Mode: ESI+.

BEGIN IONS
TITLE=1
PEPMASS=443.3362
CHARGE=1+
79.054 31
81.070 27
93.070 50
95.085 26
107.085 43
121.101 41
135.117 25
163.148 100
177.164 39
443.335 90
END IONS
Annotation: Tentative composition C25H47O6+. Observed at 20.1 min.
Peaks:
- m/z 79.054 C6H7+
- m/z 81.070 C6H9+
- m/z 93.070 C7H9+
- m/z 95.085 C7H11+
- m/z 107.085 C8H11+
- m/z 121.101 C9H13+
- m/z 135.117 C10H15+
- m/z 163.148 C12H19+
- m/z 177.164 C13H21+
- m/z 443.335 C25H47O6+ precursor

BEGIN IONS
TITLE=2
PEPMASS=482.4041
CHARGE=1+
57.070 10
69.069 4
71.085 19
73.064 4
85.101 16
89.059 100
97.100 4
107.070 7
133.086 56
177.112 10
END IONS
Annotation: Likely formula C25H52O7 ([M+NH4]+, ion C25H56NO7+). Observed at 20.4 min.
Chance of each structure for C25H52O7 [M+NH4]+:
- CCCCCCCCCCCCCOCCOCCOCCOCCOCCOCCO 0.30
- CC(C)CCCCCCCCCCOCCOCCOCCOCCOCCOCCO 0.11
- other 0.59
Peaks:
- m/z 57.070 C4H9+
- m/z 71.085 C5H11+
- m/z 73.064 C4H9O+
- m/z 85.101 C6H13+
- m/z 97.100 C7H13+
- m/z 107.070 C4H11O3+

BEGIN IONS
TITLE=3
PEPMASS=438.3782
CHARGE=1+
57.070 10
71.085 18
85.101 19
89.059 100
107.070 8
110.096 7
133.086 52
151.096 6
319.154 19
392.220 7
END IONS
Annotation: Likely formula C23H48O6 ([M+NH4]+, ion C23H52NO6+). Likely class: Organooxygen compounds. Observed at 20.4 min.
Chance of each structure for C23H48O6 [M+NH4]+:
- 2-[2-[2-[2-(2-tridecoxyethoxy)ethoxy]ethoxy]ethoxy]ethanol, CCCCCCCCCCCCCOCCOCCOCCOCCOCCO 0.28
- other 0.72
Peaks:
- m/z 57.070 C4H9+
- m/z 71.085 C5H11+
- m/z 85.101 C6H13+
- m/z 107.070 C4H11O3+
- m/z 151.096 C6H15O4+

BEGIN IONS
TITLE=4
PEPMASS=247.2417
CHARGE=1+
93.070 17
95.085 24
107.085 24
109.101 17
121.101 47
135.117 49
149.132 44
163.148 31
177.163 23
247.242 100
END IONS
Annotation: Composition C18H31+; not identified further. Possibly formed in the source. Observed at 20.7 min.
Peaks:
- m/z 93.070 C7H9+
- m/z 95.085 C7H11+
- m/z 107.085 C8H11+
- m/z 109.101 C8H13+
- m/z 121.101 C9H13+
- m/z 135.117 C10H15+
- m/z 149.132 C11H17+ (loss of C7H14)
- m/z 163.148 C12H19+ (loss of C6H12)
- m/z 177.163 C13H21+ (loss of C5H10)
- m/z 247.242 C18H31+ precursor

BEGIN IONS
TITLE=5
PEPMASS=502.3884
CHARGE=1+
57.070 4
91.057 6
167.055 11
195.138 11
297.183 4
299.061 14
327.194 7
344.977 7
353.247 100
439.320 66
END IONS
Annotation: No confident match or formula. Observed at 21.1 min.

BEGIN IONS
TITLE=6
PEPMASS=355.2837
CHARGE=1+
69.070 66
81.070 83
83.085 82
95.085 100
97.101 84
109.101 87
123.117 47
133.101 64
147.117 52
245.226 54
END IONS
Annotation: Composition C21H39O4+; not identified further. Observed at 21.2 min.
Peaks:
- m/z 69.070 C5H9+
- m/z 81.070 C6H9+
- m/z 83.085 C6H11+
- m/z 95.085 C7H11+
- m/z 97.101 C7H13+
- m/z 109.101 C8H13+
- m/z 123.117 C9H15+
- m/z 133.101 C10H13+
- m/z 147.117 C11H15+
- m/z 245.226 C18H29+

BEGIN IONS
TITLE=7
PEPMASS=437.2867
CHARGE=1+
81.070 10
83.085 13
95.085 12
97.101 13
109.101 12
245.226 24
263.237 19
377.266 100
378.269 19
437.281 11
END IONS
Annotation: Likely formula C23H42O6 ([M+Na]+, ion C23H42NaO6+). Observed at 21.2 min.
Peaks:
- m/z 81.070 C6H9+
- m/z 83.085 C6H11+
- m/z 95.085 C7H11+
- m/z 97.101 C7H13+
- m/z 109.101 C8H13+
- m/z 245.226 C18H29+
- m/z 263.237 C18H31O+
- m/z 377.266 C21H38NaO4+ (loss of C2H4O2)

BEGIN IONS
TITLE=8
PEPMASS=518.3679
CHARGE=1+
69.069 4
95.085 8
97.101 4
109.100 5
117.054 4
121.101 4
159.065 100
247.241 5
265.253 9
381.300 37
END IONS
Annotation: Likely formula C27H48O8 ([M+NH4]+, ion C27H52NO8+). Observed at 21.4 min.
Chance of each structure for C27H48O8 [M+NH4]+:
- 2,3-diacetyloxypropyl 12-acetyloxyoctadecanoate, CCCCCCC(CCCCCCCCCCC(=O)OCC(COC(C)=O)OC(C)=O)OC(C)=O 0.45
- 1,3-diacetyloxypropan-2-yl 12-acetyloxyoctadecanoate, CCCCCCC(CCCCCCCCCCC(=O)OC(COC(C)=O)COC(C)=O)OC(C)=O 0.07
- CCCCCCCC(CCCCCCCCCC(=O)OCC(COC(C)=O)OC(C)=O)OC(C)=O 0.06
- 2,3-diacetyloxypropyl 9-acetyloxyoctadecanoate, CCCCCCCCCC(CCCCCCCC(=O)OCC(COC(C)=O)OC(C)=O)OC(C)=O 0.04
- 1,3-diacetyloxypropan-2-yl 10-acetyloxyoctadecanoate, CCCCCCCCC(CCCCCCCCC(=O)OC(COC(C)=O)COC(C)=O)OC(C)=O 0.03
- other 0.35
Peaks:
- m/z 69.069 C5H9+
- m/z 95.085 C7H11+
- m/z 97.101 C7H13+
- m/z 109.100 C8H13+
- m/z 117.054 C5H9O3+
- m/z 121.101 C9H13+
- m/z 159.065 C7H11O4+
- m/z 247.241 C18H31+
- m/z 265.253 C18H33O+
- m/z 381.300 C23H41O4+

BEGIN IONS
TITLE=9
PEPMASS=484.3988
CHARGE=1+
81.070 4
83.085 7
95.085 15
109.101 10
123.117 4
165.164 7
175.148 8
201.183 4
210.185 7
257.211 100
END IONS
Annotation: Composition C28H54NO5+; not identified further. Likely class: Glycerolipids. Observed at 21.5 min.
Peaks:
- m/z 81.070 C6H9+
- m/z 83.085 C6H11+
- m/z 95.085 C7H11+
- m/z 109.101 C8H13+
- m/z 123.117 C9H15+
- m/z 165.164 C12H21+
- m/z 175.148 C13H19+
- m/z 210.185 C13H24NO+
- m/z 257.211 C15H29O3+

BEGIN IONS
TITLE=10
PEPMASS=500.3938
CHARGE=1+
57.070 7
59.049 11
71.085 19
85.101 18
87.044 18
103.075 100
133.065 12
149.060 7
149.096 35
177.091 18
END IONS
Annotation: Composition C28H54NO6+; not identified further. Likely class: Phenol ethers. Observed at 21.5 min.
Peaks:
- m/z 57.070 C4H9+
- m/z 59.049 C3H7O+
- m/z 71.085 C5H11+
- m/z 85.101 C6H13+
- m/z 87.044 C4H7O2+
- m/z 103.075 C5H11O2+
- m/z 133.065 C9H9O+
- m/z 149.060 C9H9O2+
- m/z 149.096 C10H13O+
- m/z 177.091 C11H13O2+

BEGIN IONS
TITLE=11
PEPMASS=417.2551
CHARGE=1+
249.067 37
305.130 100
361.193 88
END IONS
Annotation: Likely formula C25H37O3P ([M+H]+, ion C25H38O3P+). Likely class: Benzene and substituted derivatives. Observed at 22.1 min.
Chance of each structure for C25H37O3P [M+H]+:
- CC(C)(C)c1ccc(OP(C)(=O)Oc2ccc(C(C)(C)C)cc2C(C)(C)C)cc1 (in silico) 0.08
- Cc1ccc(OP(O)Oc2ccc(C(C)(C)C)cc2C(C)(C)C)c(C(C)(C)C)c1 0.05
- Cc1cc(C(C)(C)C)ccc1OP(O)Oc1ccc(C(C)(C)C)cc1C(C)(C)C 0.04
- other 0.83
Peaks:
- m/z 249.067 C13H14O3P+
- m/z 305.130 C17H22O3P+
- m/z 361.193 C21H30O3P+ (loss of C4H8)

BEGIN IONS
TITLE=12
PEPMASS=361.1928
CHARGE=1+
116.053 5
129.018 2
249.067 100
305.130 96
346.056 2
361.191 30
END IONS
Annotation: Likely formula C21H29O3P ([M+H]+, ion C21H30O3P+). Likely class: Benzene and substituted derivatives. Observed at 22.1 min.
Peaks:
- m/z 249.067 C13H14O3P+
- m/z 305.130 C17H22O3P+ (loss of C4H8)
- m/z 361.191 C21H30O3P+ precursor

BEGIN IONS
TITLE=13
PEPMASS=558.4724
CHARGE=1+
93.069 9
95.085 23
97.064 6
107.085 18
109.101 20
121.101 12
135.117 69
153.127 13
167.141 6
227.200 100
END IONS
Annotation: Tentative composition C32H64NO6+. Observed at 22.4 min.
Peaks:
- m/z 93.069 C7H9+
- m/z 95.085 C7H11+
- m/z 97.064 C6H9O+
- m/z 107.085 C8H11+
- m/z 109.101 C8H13+
- m/z 121.101 C9H13+
- m/z 135.117 C10H15+
- m/z 153.127 C10H17O+
- m/z 227.200 C14H27O2+

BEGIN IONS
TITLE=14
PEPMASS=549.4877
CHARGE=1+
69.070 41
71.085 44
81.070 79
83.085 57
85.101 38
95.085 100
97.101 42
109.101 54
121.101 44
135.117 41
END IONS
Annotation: Likely formula C35H66O5 ([M+H-H2O]+, ion C35H65O4+). Likely class: Glycerolipids. Observed at 24.9 min.
Peaks:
- m/z 69.070 C5H9+
- m/z 71.085 C5H11+
- m/z 81.070 C6H9+
- m/z 83.085 C6H11+
- m/z 85.101 C6H13+
- m/z 95.085 C7H11+
- m/z 97.101 C7H13+
- m/z 109.101 C8H13+
- m/z 121.101 C9H13+
- m/z 135.117 C10H15+

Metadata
Source given for the study: environmental samples
Acquired on: Q Exactive
Preparation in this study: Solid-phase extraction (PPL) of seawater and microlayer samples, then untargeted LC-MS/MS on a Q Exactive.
Extract: solid-phase extraction (PPL)
Setting: seaspray mesocosm
Material: filter
Dataset: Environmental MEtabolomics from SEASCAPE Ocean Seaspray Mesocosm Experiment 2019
